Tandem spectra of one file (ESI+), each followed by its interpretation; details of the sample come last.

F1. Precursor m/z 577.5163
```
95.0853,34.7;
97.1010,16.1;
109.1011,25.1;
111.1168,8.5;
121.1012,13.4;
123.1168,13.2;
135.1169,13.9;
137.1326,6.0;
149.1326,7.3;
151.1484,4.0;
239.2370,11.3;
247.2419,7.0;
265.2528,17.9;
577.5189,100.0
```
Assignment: Composition C37H69O4+; not identified further. Likely class: Glycerolipids. Retention time: 72.5 min.
Peaks:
- m/z 577.5189 precursor
- m/z 265.2528 C18H33O+
- m/z 247.2419 C18H31+
- m/z 239.2370 C16H31O+
- m/z 151.1484 C11H19+
- m/z 149.1326 C11H17+
- m/z 137.1326 C10H17+
- m/z 135.1169 C10H15+
- m/z 123.1168 C9H15+
- m/z 121.1012 C9H13+
- m/z 111.1168 C8H15+
- m/z 109.1011 C8H13+
- m/z 97.1010 C7H13+
- m/z 95.0853 C7H11+

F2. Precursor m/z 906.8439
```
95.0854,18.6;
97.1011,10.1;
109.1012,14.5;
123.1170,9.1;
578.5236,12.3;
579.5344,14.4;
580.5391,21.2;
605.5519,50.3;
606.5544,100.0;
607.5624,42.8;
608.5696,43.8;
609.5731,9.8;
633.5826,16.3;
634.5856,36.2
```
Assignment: Level 3: TG 54:1 | C57H108O6 | [M+NH4]+. Retention time: 72.5 min.
Peaks:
- m/z 633.5826 C41H77O4+
- m/z 605.5519 C39H73O4+
- m/z 579.5344 C37H71O4+
- m/z 123.1170 C9H15+
- m/z 109.1012 C8H13+
- m/z 97.1011 C7H13+
- m/z 95.0854 C7H11+

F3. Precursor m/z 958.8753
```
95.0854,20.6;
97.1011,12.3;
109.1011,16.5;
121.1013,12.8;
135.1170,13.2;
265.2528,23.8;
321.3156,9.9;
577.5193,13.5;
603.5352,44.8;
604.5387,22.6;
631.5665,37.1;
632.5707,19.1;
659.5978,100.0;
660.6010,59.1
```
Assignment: triacylglycerol; TG 58:3; C61H112O6; [M+NH4]+. Retention time: 72.5 min.
Peaks:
- m/z 659.5978 C43H79O4+
- m/z 631.5665 C41H75O4+
- m/z 603.5352 C39H71O4+
- m/z 577.5193 C37H69O4+
- m/z 321.3156 C22H41O+
- m/z 265.2528 C18H33O+
- m/z 135.1170 C10H15+
- m/z 121.1013 C9H13+
- m/z 109.1011 C8H13+
- m/z 97.1011 C7H13+
- m/z 95.0854 C7H11+

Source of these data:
Sample origin: Homo sapiens
MS platform: LTQ Orbitrap Velos
This injection: treatment: mock infection; time: 12 hours; method: lipidomics, positive mode; material: Calu-3 2B4 cells
Data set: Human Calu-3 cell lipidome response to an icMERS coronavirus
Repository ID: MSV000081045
